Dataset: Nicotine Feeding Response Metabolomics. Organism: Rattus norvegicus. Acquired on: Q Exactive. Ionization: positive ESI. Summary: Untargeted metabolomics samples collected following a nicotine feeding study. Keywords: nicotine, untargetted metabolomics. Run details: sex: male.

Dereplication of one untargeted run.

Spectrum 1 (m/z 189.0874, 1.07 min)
189.0874 <202> (precursor)
160.0606 <30>
143.0819 <87> (C6H11N2O2+ (loss of CH2O2))
132.0659 <34>
130.0741 <36>
114.0552 <38>
103.0584 <46>
102.0551 <1000> (C4H8NO2+ (loss of C3H5NO2))
70.0655 <36>
58.0656 <96> (C3H8N+)
56.0500 <165> (C3H6N+)
Annotation: Composition C7H13N2O4+; not identified further. May be an in-source fragment.

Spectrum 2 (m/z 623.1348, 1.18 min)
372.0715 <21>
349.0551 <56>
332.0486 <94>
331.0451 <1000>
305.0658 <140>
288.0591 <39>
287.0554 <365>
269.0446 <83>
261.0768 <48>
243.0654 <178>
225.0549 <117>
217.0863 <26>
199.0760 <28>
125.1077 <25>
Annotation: Not annotated.

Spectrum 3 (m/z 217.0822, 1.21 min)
189.0873 <136> (C7H13N2O4+ (loss of CO))
143.0819 <76> (C6H11N2O2+ (loss of C2H2O3))
132.0659 <22>
131.0536 <48>
130.0503 <1000> (C5H8NO3+ (loss of C3H5NO2))
112.0759 <32>
102.0551 <135> (C4H8NO2+)
85.0286 <131> (C4H5O2+)
70.0655 <30>
60.0813 <21>
58.0656 <24>
56.0500 <54> (C3H6N+)
Annotation: Ion formula probably C8H13N2O5+. Likely class: Carboxylic acids and derivatives.

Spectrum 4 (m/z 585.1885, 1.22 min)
542.7238 <25>
529.5599 <28>
484.3324 <22>
315.1263 <23>
294.1021 <61>
293.0981 <602> (C10H17N2O8+)
268.2335 <20>
184.9417 <20>
180.8866 <23>
161.0643 <62>
160.0606 <1000> (C6H10NO4+)
132.0659 <365> (C5H10NO3+)
114.0557 <28>
86.0602 <21>
Annotation: Composition C20H33N4O16+; not identified further.

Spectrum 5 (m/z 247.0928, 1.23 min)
247.0927 <131> (precursor)
188.0797 <60>
161.0639 <71>
160.0606 <1000> (C6H10NO4+ (loss of C3H5NO2))
133.0692 <33>
132.0659 <678> (C5H10NO3+)
116.0709 <113> (C5H10NO2+)
114.0553 <140> (C5H8NO2+)
102.0551 <141> (C4H8NO2+)
88.0394 <67> (C3H6NO2+)
86.0602 <67> (C4H8NO+)
74.0603 <39>
70.0655 <25>
Annotation: Composition C9H15N2O6+; not identified further.
Chance of each structure: O=C(O)CN(CO)CCN(CC(=O)O)CC(=O)O as [M+H-H2O]+: 17%; C=[N+](CCN(CC(=O)O)CC(=O)O)CC(=O)O as [M]+: 6%; something else: 77%
